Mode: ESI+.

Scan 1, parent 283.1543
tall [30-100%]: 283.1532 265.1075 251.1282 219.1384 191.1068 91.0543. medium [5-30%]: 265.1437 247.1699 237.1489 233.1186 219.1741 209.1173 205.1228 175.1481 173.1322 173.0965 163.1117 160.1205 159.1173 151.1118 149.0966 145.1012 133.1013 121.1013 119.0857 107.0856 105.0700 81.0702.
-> C15H23O5+; most likely C15H22O5 as [M+H]+. No structure assigned. (p = 0.92). Observed at 8.3 min.
Fragment ions: m/z 283.1532 precursor; m/z 265.1437 C15H21O4+; m/z 251.1282 C14H19O4+; m/z 237.1489 C14H21O3+; m/z 219.1384 C14H19O2+; m/z 209.1173 C12H17O3+; m/z 205.1228 C13H17O2+; m/z 191.1068 C12H15O2+; m/z 175.1481 C13H19+; m/z 173.1322 C13H17+; m/z 173.0965 C12H13O+; m/z 163.1117 C11H15O+; m/z 159.1173 C12H15+; m/z 151.1118 C10H15O+; m/z 149.0966 C10H13O+; m/z 145.1012 C11H13+; m/z 133.1013 C10H13+; m/z 121.1013 C9H13+; m/z 119.0857 C9H11+; m/z 107.0856 C8H11+; m/z 105.0700 C8H9+; m/z 91.0543 C7H7+; m/z 81.0702 C6H9+

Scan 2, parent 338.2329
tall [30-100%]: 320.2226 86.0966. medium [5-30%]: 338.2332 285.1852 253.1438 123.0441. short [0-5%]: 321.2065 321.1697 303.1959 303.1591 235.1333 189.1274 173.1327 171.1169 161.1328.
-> C19H32NO4+; most likely C19H31NO4 as [M+H]+. No structure assigned. (p = 0.83). Observed at 8.4 min.
Fragment ions: m/z 338.2332 precursor; m/z 320.2226 C19H30NO3+; m/z 303.1959 C19H27O3+; m/z 285.1852 C19H25O2+; m/z 253.1438 C14H21O4+; m/z 235.1333 C14H19O3+; m/z 173.1327 C13H17+; m/z 123.0441 C7H7O2+; m/z 86.0966 C5H12N+

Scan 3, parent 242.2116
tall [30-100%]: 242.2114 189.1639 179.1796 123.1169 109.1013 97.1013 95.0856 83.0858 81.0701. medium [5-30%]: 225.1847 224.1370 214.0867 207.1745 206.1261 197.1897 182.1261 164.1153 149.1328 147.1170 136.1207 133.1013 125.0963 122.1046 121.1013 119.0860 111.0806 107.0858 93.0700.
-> Ion formula C14H28NO2+; adduct and structure open. (p = 1.00). Observed at 8.3 min.
Fragment ions: m/z 242.2114 precursor; m/z 225.1847 C14H25O2+; m/z 207.1745 C14H23O+; m/z 197.1897 C13H25O+; m/z 189.1639 C14H21+; m/z 179.1796 C13H23+; m/z 149.1328 C11H17+; m/z 147.1170 C11H15+; m/z 133.1013 C10H13+; m/z 125.0963 C8H13O+; m/z 123.1169 C9H15+; m/z 121.1013 C9H13+; m/z 119.0860 C9H11+; m/z 111.0806 C7H11O+; m/z 109.1013 C8H13+; m/z 107.0858 C8H11+; m/z 97.1013 C7H13+; m/z 95.0856 C7H11+; m/z 93.0700 C7H9+; m/z 83.0858 C6H11+; m/z 81.0701 C6H9+

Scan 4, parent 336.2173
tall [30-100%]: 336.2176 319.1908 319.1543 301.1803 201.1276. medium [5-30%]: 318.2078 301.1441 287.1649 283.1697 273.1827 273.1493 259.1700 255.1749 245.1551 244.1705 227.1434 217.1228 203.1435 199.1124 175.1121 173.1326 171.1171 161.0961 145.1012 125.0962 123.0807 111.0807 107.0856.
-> C19H30NO4+; most likely C19H26O4 as [M+NH4]+. No structure assigned. (p = 0.96). Observed at 8.2 min.
Fragment ions: m/z 336.2176 precursor; m/z 319.1908 C19H27O4+; m/z 318.2078 C19H28NO3+; m/z 301.1803 C19H25O3+; m/z 287.1649 C18H23O3+; m/z 283.1697 C19H23O2+; m/z 273.1493 C17H21O3+; m/z 259.1700 C17H23O2+; m/z 255.1749 C18H23O+; m/z 244.1705 C16H22NO+; m/z 227.1434 C16H19O+; m/z 217.1228 C14H17O2+; m/z 203.1435 C14H19O+; m/z 201.1276 C14H17O+; m/z 175.1121 C12H15O+; m/z 173.1326 C13H17+; m/z 171.1171 C13H15+; m/z 161.0961 C11H13O+; m/z 145.1012 C11H13+; m/z 125.0962 C8H13O+; m/z 123.0807 C8H11O+; m/z 111.0807 C7H11O+; m/z 107.0856 C8H11+

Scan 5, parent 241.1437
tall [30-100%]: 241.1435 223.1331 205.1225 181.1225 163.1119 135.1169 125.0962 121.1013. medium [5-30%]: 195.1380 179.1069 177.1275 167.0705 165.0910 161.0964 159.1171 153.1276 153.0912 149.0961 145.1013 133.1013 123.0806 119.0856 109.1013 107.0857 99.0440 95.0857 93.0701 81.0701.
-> C13H21O4+; most likely C13H20O4 as [M+H]+. No structure assigned. (p = 0.96). Observed at 8.3 min.
Fragment ions: m/z 241.1435 precursor; m/z 223.1331 C13H19O3+; m/z 205.1225 C13H17O2+; m/z 195.1380 C12H19O2+; m/z 181.1225 C11H17O2+; m/z 179.1069 C11H15O2+; m/z 177.1275 C12H17O+; m/z 167.0705 C9H11O3+; m/z 165.0910 C10H13O2+; m/z 163.1119 C11H15O+; m/z 161.0964 C11H13O+; m/z 159.1171 C12H15+; m/z 153.1276 C10H17O+; m/z 153.0912 C9H13O2+; m/z 149.0961 C10H13O+; m/z 145.1013 C11H13+; m/z 135.1169 C10H15+; m/z 133.1013 C10H13+; m/z 125.0962 C8H13O+; m/z 123.0806 C8H11O+; m/z 121.1013 C9H13+; m/z 119.0856 C9H11+; m/z 109.1013 C8H13+; m/z 107.0857 C8H11+; m/z 99.0440 C5H7O2+; m/z 95.0857 C7H11+; m/z 93.0701 C7H9+; m/z 81.0701 C6H9+

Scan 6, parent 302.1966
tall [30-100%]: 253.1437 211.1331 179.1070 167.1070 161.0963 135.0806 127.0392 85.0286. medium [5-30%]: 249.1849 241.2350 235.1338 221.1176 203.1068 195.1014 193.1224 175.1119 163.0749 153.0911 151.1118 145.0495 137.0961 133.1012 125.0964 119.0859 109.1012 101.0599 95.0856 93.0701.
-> C15H28NO5+; most likely C15H24O5 as [M+NH4]+. No structure assigned. (p = 0.98). Observed at 8.3 min.
Fragment ions: m/z 253.1437 C14H21O4+; m/z 235.1338 C14H19O3+; m/z 221.1176 C13H17O3+; m/z 211.1331 C12H19O3+; m/z 203.1068 C13H15O2+; m/z 193.1224 C12H17O2+; m/z 175.1119 C12H15O+; m/z 167.1070 C10H15O2+; m/z 163.0749 C10H11O2+; m/z 161.0963 C11H13O+; m/z 153.0911 C9H13O2+; m/z 151.1118 C10H15O+; m/z 145.0495 C6H9O4+; m/z 137.0961 C9H13O+; m/z 135.0806 C9H11O+; m/z 133.1012 C10H13+; m/z 127.0392 C6H7O3+; m/z 125.0964 C8H13O+; m/z 119.0859 C9H11+; m/z 109.1012 C8H13+; m/z 101.0599 C5H9O2+; m/z 95.0856 C7H11+; m/z 93.0701 C7H9+; m/z 85.0286 C4H5O2+

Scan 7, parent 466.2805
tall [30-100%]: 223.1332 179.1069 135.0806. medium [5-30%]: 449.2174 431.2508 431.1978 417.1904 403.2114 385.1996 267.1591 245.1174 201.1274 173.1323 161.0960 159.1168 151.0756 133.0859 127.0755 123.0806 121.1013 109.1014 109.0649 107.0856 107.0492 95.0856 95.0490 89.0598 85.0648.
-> C25H40NO7+; most likely C25H36O7 as [M+NH4]+. No structure assigned. Likely class: Benzene and substituted derivatives. (p = 0.92). Observed at 8.2 min.
Structure candidates for C25H36O7 [M+NH4]+, most likely first: CC(C)(c1ccc(OCCOCCO)cc1)c1ccc(OCCOCCOCCO)cc1 (in silico) 0.21; something else 0.79
Fragment ions: m/z 403.2114 C23H31O6+; m/z 267.1591 C15H23O4+; m/z 245.1174 C15H17O3+; m/z 223.1332 C13H19O3+; m/z 201.1274 C14H17O+; m/z 179.1069 C11H15O2+; m/z 173.1323 C13H17+; m/z 161.0960 C11H13O+; m/z 159.1168 C12H15+; m/z 151.0756 C9H11O2+; m/z 135.0806 C9H11O+; m/z 127.0755 C7H11O2+; m/z 123.0806 C8H11O+; m/z 121.1013 C9H13+; m/z 109.1014 C8H13+; m/z 109.0649 C7H9O+; m/z 107.0856 C8H11+; m/z 107.0492 C7H7O+; m/z 95.0856 C7H11+; m/z 95.0490 C6H7O+; m/z 85.0648 C5H9O+

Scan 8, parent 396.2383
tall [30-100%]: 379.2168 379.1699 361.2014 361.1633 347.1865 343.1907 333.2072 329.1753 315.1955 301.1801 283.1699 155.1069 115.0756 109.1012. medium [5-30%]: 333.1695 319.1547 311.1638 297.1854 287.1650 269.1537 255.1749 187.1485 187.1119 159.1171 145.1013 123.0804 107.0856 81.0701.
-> C21H34NO6+; most likely C21H30O6 as [M+NH4]+. No structure assigned. (p = 0.94). Observed at 8.3 min.
Fragment ions: m/z 361.2014 C21H29O5+; m/z 347.1865 C20H27O5+; m/z 343.1907 C21H27O4+; m/z 333.2072 C20H29O4+; m/z 333.1695 C19H25O5+; m/z 329.1753 C20H25O4+; m/z 319.1547 C18H23O5+; m/z 315.1955 C20H27O3+; m/z 311.1638 C20H23O3+; m/z 301.1801 C19H25O3+; m/z 297.1854 C20H25O2+; m/z 287.1650 C18H23O3+; m/z 283.1699 C19H23O2+; m/z 269.1537 C18H21O2+; m/z 255.1749 C18H23O+; m/z 187.1485 C14H19+; m/z 187.1119 C13H15O+; m/z 159.1171 C12H15+; m/z 155.1069 C9H15O2+; m/z 145.1013 C11H13+; m/z 123.0804 C8H11O+; m/z 115.0756 C6H11O2+; m/z 109.1012 C8H13+; m/z 107.0856 C8H11+; m/z 81.0701 C6H9+

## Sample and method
Source given for the study: Ocean Environmental Samples
Acquired on: Q Exactive
Study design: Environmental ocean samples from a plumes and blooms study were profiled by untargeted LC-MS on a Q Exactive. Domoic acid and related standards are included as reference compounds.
Method: Q Exactive LC-MS
Project: 220420 PlumesBlooms EnvMetabOrbi
